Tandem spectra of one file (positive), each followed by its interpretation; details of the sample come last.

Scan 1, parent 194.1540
79.0545 | 26 C6H7+ loss of C6H13NO
81.0701 | 51 C6H9+ loss of C6H11NO
82.0650 | 12 C5H8N+ loss of C7H12O
83.0856 | 16 C6H11+ loss of C6H9NO
84.0811 | 18 C5H10N+ loss of C7H10O
91.0540 | 11 C7H7+ loss of C5H13NO
93.0700 | 51 C7H9+ loss of C5H11NO
95.0857 | 23 C7H11+ loss of C5H9NO
96.0809 | 34 C6H10N+ loss of C6H10O
98.0962 | 10 C6H12N+ loss of C6H8O
107.0856 | 46 C8H11+ loss of C4H9NO
110.0966 | 26 C7H12N+ loss of C5H8O
121.1013 | 23
124.1121 | 21 C8H14N+ loss of C4H6O
135.0443 | 45
149.1326 | 18 C11H17+ loss of CH3NO
166.1593 | 100 C11H20N+ loss of CO
194.1533 | 56 C12H20NO+ precursor
Which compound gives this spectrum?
Composition C12H20NO+; not identified further. Eluted at 8.1 min.

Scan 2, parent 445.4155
81.0701 | 26 C6H9+
93.0699 | 7 C7H9+
95.0856 | 21 C7H11+
107.0856 | 8 C8H11+
109.1013 | 19 C8H13+
121.1012 | 10
123.1169 | 10 C9H15+
135.1169 | 13 C10H15+
138.1279 | 7 C9H16N+
149.1326 | 16 C11H17+
155.1544 | 8 C9H19N2+
205.1952 | 6 C15H25+
206.0457 | 7
240.2325 | 12 C15H30NO+
274.2531 | 24 C19H32N+ loss of C10H21NO
276.2689 | 100 C19H34N+ loss of C10H19NO
376.3452 | 69 C24H44N2O+•
445.4151 | 8 C29H53N2O+ precursor
Best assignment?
Composition C29H53N2O+; not identified further. Eluted at 8.3 min.

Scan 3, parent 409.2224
79.0544 | 47 C6H7+
81.0701 | 50 C6H9+
93.0700 | 48 C7H9+
95.0492 | 57 C6H7O+
107.0857 | 53 C8H11+
109.0648 | 63 C7H9O+
123.0804 | 46 C8H11O+
125.0596 | 44 C7H9O2+
131.0857 | 51 C10H11+
147.0807 | 45 C10H11O+
149.0965 | 60 C10H13O+
151.0756 | 58 C9H11O2+
169.0861 | 100 C9H13O3+
177.0913 | 54 C11H13O2+
195.1019 | 88 C11H15O3+
213.1113 | 58 C11H17O4+ loss of C11H16O3
373.2016 | 67 C22H29O5+ loss of 2 H2O
391.2149 | 71
What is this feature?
Ion C22H33O7+, likely [M+H]+ of C22H32O7; structure open. Eluted at 8.3 min.

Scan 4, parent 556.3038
79.0545 | 5 C6H7+
81.0702 | 5 C6H9+
86.0966 | 21 C5H12N+
93.0701 | 7 C7H9+
95.0857 | 10 C7H11+
104.1071 | 82 C5H14NO+
105.0700 | 6 C8H9+
107.0858 | 6 C8H11+
119.0858 | 7 C9H11+
121.0650 | 6 C8H9O+
125.0000 | 8 C2H6O4P+
131.0856 | 6 C10H11+
139.0756 | 5 C8H11O2+
145.1012 | 6
175.0757 | 6 C11H11O2+
184.0736 | 100 C5H15NO4P+
476.3725 | 33
520.3622 | 5
What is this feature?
Composition C28H47NO8P+; not identified further. Class: Glycerophospholipids. Eluted at 8.4 min.

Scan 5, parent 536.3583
81.0701 | 6 C6H9+
93.0701 | 6 C7H9+
95.0854 | 6 C7H11+
100.1120 | 8 C6H14N+
104.1070 | 5 C5H14NO+
105.0698 | 5 C8H9+
107.0855 | 8 C8H11+
109.1013 | 5 C8H13+
119.0858 | 6 C9H11+
133.1012 | 5
144.1021 | 5 C7H14NO2+
145.1017 | 6
225.1965 | 15
226.1997 | 7
236.1495 | 9 C10H22NO5+
299.0619 | 6
490.3203 | 5
518.3480 | 100 C30H48NO6+ loss of H2O
Which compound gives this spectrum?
Composition C30H50NO7+; not identified further. Eluted at 8.4 min.

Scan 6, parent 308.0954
81.0701 | 4
105.0700 | 3
109.0285 | 8 C6H5O2+ loss of C9H13NO2S
111.0442 | 6 C6H7O2+ loss of C9H11NO2S
121.0398 | 6
134.0727 | 2
156.9957 | 45 C6H5O3S+ loss of C9H13NO
161.0711 | 3
197.0269 | 12 C9H9O3S+ loss of C6H9NO
245.1540 | 2
273.1487 | 3
291.0689 | 100 C15H15O4S+ loss of NH3
291.1582 | 6
Identity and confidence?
Composition C15H18NO4S+; not identified further. Eluted at 8.5 min.

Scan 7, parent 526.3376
86.0967 | 4 C5H12N+
104.1071 | 100 C5H14NO+
107.0857 | 2
109.1014 | 2
132.1020 | 20 C6H14NO2+
526.3381 | 84 C28H48NO8+ precursor
Which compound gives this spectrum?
Composition C28H48NO8+; not identified further. Eluted at 8.6 min.

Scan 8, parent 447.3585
81.0700 | 6 C6H9+
84.0810 | 58 C5H10N+
93.0699 | 5 C7H9+
95.0856 | 6 C7H11+
99.0439 | 7 C5H7O2+
107.0858 | 6 C8H11+
109.1012 | 6 C8H13+
114.0915 | 31 C6H12NO+
119.0857 | 6 C9H11+
131.1180 | 5 C6H15N2O+
135.0806 | 5 C9H11O+
143.1180 | 100 C7H15N2O+
149.0238 | 9 C8H5O3+
187.1086 | 7 C8H15N2O3+
211.1806 | 81 C12H23N2O+
255.1710 | 7 C13H23N2O3+ loss of C14H24
403.3687 | 45 C26H47N2O+ loss of CO2
447.3592 | 25 C27H47N2O3+ precursor
What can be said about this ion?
Ion C27H47N2O3+, likely [M+H]+ of C27H46N2O3; structure open. Eluted at 8.6 min.

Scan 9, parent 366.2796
150.1280 | 8 C10H16N+
155.1067 | 10
202.1592 | 7 C14H20N+ loss of C11H16O
280.2065 | 9 C20H26N+ loss of C5H10O
285.1850 | 8
303.1952 | 7
306.2219 | 13 C22H28N+ loss of C3H8O
308.2376 | 51 C22H30N+ loss of C3H6O
313.1802 | 9
320.2366 | 8 C23H30N+ loss of C2H6O
321.2449 | 13 C23H31N+•
331.1905 | 22
334.2532 | 41 C24H32N+ loss of CH4O
348.2687 | 21 C25H34N+ loss of H2O
349.1639 | 7
349.2020 | 16
349.2766 | 100 C25H35N+•
366.2793 | 48 C25H36NO+ precursor
What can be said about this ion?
Ion C25H36NO+, likely [M+H]+ of C25H35NO; structure open. Eluted at 8.7 min.

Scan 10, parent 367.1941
79.0544 | 19 C6H7+
81.0701 | 22 C6H9+
91.0543 | 20 C7H7+
93.0700 | 44 C7H9+
95.0856 | 20 C7H11+
105.0700 | 38 C8H9+
107.0856 | 20 C8H11+
119.0857 | 19 C9H11+
121.0648 | 24 C8H9O+
131.0856 | 24 C10H11+
133.0648 | 36 C9H9O+
133.1013 | 23
143.0857 | 14 C11H11+
145.0649 | 15 C10H9O+
145.1013 | 25
171.1168 | 15 C13H15+ loss of C7H16O4S
349.1809 | 15
367.1935 | 100 C20H31O4S+ precursor
Annotation?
Best formula C20H30O4S as [M+H]+; not identified further. Eluted at 8.9 min.

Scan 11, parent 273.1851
95.0855 | 13 C7H11+ loss of C11H14O2
107.0856 | 14 C8H11+ loss of C10H14O2
119.0856 | 13 C9H11+ loss of C9H14O2
133.1011 | 14
137.0962 | 17 C9H13O+ loss of C9H12O
157.1012 | 15 C12H13+ loss of C6H12O2
171.1171 | 22 C13H15+ loss of C5H10O2
173.0962 | 12 C12H13O+ loss of C6H12O
175.1117 | 13 C12H15O+ loss of C6H10O
199.1124 | 18 C14H15O+ loss of C4H10O
213.1278 | 15 C15H17O+ loss of C3H8O
213.1639 | 14 C16H21+ loss of C2H4O2
215.1431 | 20 C15H19O+ loss of C3H6O
217.0867 | 18
229.1593 | 15 C16H21O+ loss of C2H4O
231.1745 | 30 C16H23O+ loss of C2H2O
255.1742 | 17 C18H23O+ loss of H2O
273.1851 | 100 C18H25O2+ precursor
What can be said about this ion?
Composition C18H25O2+; not identified further. Eluted at 9.0 min.

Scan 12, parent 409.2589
81.0702 | 13 C6H9+
83.0493 | 11 C5H7O+
83.0857 | 66 C6H11+
85.0649 | 17 C5H9O+
93.0700 | 11 C7H9+
95.0858 | 14 C7H11+
105.0699 | 10 C8H9+
107.0855 | 19 C8H11+
109.0650 | 9 C7H9O+
109.1013 | 100 C8H13+
111.0806 | 44 C7H11O+
119.0856 | 10 C9H11+
121.1016 | 12
123.1171 | 12 C9H15+
129.0911 | 27 C7H13O2+
133.1013 | 14
151.1120 | 15 C10H15O+
195.1017 | 16 C11H15O3+
Identity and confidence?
Ion C23H37O6+, likely [M+H]+ of C23H36O6; structure open. Eluted at 9.0 min.

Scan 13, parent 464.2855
81.0701 | 30 C6H9+
93.0698 | 29 C7H9+
97.1014 | 41 C7H13+
99.0440 | 31 C5H7O2+
107.0857 | 47 C8H11+
109.1013 | 36 C8H13+
119.0855 | 34 C9H11+
121.1010 | 34
125.0963 | 68 C8H13O+
145.1012 | 29
147.1166 | 28 C11H15+
149.0963 | 30 C10H13O+
189.1122 | 47 C9H17O4+
227.1273 | 83 C12H19O4+
245.1382 | 100 C12H21O5+
259.1538 | 42 C13H23O5+
401.2344 | 33
429.2414 | 48
What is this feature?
Composition C22H42NO9+; not identified further. Eluted at 9.1 min.

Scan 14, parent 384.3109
81.0701 | 27 C6H9+
93.0700 | 20 C7H9+
95.0856 | 30 C7H11+
105.0700 | 18 C8H9+
107.0856 | 25 C8H11+
109.1013 | 25 C8H13+
119.0857 | 20 C9H11+
121.1013 | 21
133.1012 | 21
145.1013 | 26
147.1169 | 18 C11H15+
159.1171 | 18 C12H15+
275.2372 | 23 C19H31O+ loss of C3H11NO3
313.2527 | 29 C22H33O+ loss of H9NO3
331.2632 | 100 C22H35O2+ loss of 2 H2O + NH3
348.2908 | 19 C22H38NO2+ loss of 2 H2O
349.2730 | 23 C22H37O3+ loss of H2O + NH3
366.3016 | 25 C22H40NO3+ loss of H2O
Identity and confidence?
Composition C22H42NO4+; not identified further. Eluted at 9.2 min.

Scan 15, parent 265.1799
107.0855 | 7 C8H11+ loss of C8H14O3
131.0856 | 8 C10H11+ loss of C6H14O3
145.1013 | 16
149.0963 | 7 C10H13O+ loss of C6H12O2
159.1170 | 17 C12H15+ loss of C4H10O3
163.1119 | 9 C11H15O+ loss of C5H10O2
178.0991 | 7
179.1067 | 8
187.1120 | 8 C13H15O+ loss of C3H10O2
187.1482 | 7 C14H19+ loss of C2H6O3
189.1275 | 14 C13H17O+ loss of C3H8O2
191.1068 | 11 C12H15O2+ loss of C4H10O
201.1639 | 19 C15H21+ loss of CH2O2 + H2O
211.1483 | 11 C16H19+ loss of 3 H2O
219.1746 | 54 C15H23O+ loss of CH2O2
229.1590 | 36 C16H21O+ loss of 2 H2O
247.1695 | 100 C16H23O2+ loss of H2O
265.1808 | 11 C16H25O3+ precursor
Identity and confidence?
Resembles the [M+H]+ spectrum of Damsin (C=C1C(=O)OC2C1CCC(C)C1CCC(=O)C12C, m/z 249.1485); the precursor differs by +CH4. That gives C16H24O3 ([M+H]+). The formula is firmer than the structure. Eluted at 9.2 min.

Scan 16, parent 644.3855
81.0701 | 9 C6H9+
84.0445 | 7
85.0286 | 10 C4H5O2+
91.0391 | 8 C3H7O3+
93.0700 | 6 C7H9+
95.0856 | 18 C7H11+
97.1013 | 6 C7H13+
102.0551 | 36
109.1014 | 12 C8H13+
127.0389 | 5 C6H7O3+
135.0807 | 6 C9H11O+
145.0495 | 7 C6H9O4+
163.0600 | 5 C6H11O5+
211.2058 | 17 C14H27O+
212.1284 | 7 C11H18NO3+
285.2427 | 100 C17H33O3+
303.2533 | 28 C17H35O4+
644.3926 | 11 C29H58NO14+ precursor
Identity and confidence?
Composition C29H58NO14+; not identified further. Class: Glycerolipids. Eluted at 9.4 min.

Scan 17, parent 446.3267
81.0702 | 8 C6H9+
85.0286 | 15 C4H5O2+
93.0700 | 8 C7H9+
95.0856 | 8 C7H11+
98.0965 | 100 C6H12N+
105.0699 | 5 C8H9+
107.0855 | 7 C8H11+
109.1013 | 6 C8H13+
119.0857 | 7 C9H11+
121.1013 | 6
133.1012 | 7
144.1021 | 11 C7H14NO2+
145.1011 | 5
210.1492 | 29 C12H20NO2+
228.1598 | 17 C12H22NO3+
236.1496 | 67
410.3063 | 9 C27H40NO2+ loss of 2 H2O
428.3167 | 37 C27H42NO3+ loss of H2O
Annotation?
Composition C27H44NO4+; not identified further. Eluted at 9.6 min.

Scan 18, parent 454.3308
81.0701 | 3
86.0966 | 9 C5H12N+
89.0599 | 4
97.1012 | 7 C7H13+
104.1070 | 100 C5H14NO+
107.0855 | 4
111.1169 | 6 C8H15+
124.9998 | 6 C2H6O4P+
125.0962 | 10 C8H13O+
129.1274 | 7 C8H17O+
143.1067 | 14 C8H15O2+
149.0235 | 6
184.0735 | 11 C5H15NO4P+
185.0961 | 6 C13H13O+
239.1488 | 4
245.1176 | 4
277.1439 | 4
454.3300 | 19 C22H49NO6P+ precursor
Best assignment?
Ion C22H49NO6P+, likely [M+H]+ of C22H48NO6P; structure open. Class: Glycerophospholipids. Eluted at 9.7 min.

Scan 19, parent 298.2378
81.0701 | 42 C6H9+
93.0700 | 30 C7H9+
95.0856 | 41 C7H11+
107.0856 | 33 C8H11+ loss of C9H21NO3
109.1013 | 31 C8H13+ loss of C9H19NO3
119.0856 | 20 C9H11+ loss of C8H21NO3
121.1012 | 49
123.1169 | 27 C9H15+ loss of C8H17NO3
133.1013 | 31
135.1169 | 23 C10H15+ loss of C7H17NO3
147.1169 | 32 C11H15+ loss of C6H17NO3
149.0963 | 30 C10H13O+ loss of C7H19NO2
150.0996 | 25
203.1797 | 79 C15H23+ loss of C2H9NO3
221.1903 | 56 C15H25O+ loss of C2H7NO2
238.2168 | 49 C15H28NO+ loss of C2H4O2
249.1851 | 100 C16H25O2+ loss of CH7NO
266.2117 | 70 C16H28NO2+ loss of CH4O
Identity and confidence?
Composition C17H32NO3+; not identified further. Eluted at 9.9 min.

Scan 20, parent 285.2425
81.0701 | 19 C6H9+
83.0858 | 7 C6H11+
85.0650 | 8 C5H9O+
85.1013 | 16 C6H13+
89.0599 | 6
93.0700 | 4 C7H9+ loss of C10H24O3
95.0856 | 30 C7H11+ loss of C10H22O3
97.1013 | 7 C7H13+ loss of C10H20O3
103.0753 | 4 C5H11O2+ loss of C12H22O
107.0855 | 4 C8H11+ loss of C9H22O3
109.1013 | 18 C8H13+ loss of C9H20O3
111.1169 | 5 C8H15+ loss of C9H18O3
123.1169 | 9 C9H15+ loss of C8H18O3
133.1011 | 4
211.2060 | 7 C14H27O+ loss of C3H6O2
225.1274 | 12
229.2165 | 10 C14H29O2+ loss of C3H4O
285.2428 | 100 C17H33O3+ precursor
Which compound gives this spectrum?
Composition C17H33O3+; not identified further. Eluted at 10.0 min.

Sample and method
Source given for the study: Ocean Environmental Samples
MS platform: Q Exactive
Study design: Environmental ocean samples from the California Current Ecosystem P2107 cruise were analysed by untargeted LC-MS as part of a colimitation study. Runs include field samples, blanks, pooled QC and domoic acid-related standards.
Method: Q Exactive
Data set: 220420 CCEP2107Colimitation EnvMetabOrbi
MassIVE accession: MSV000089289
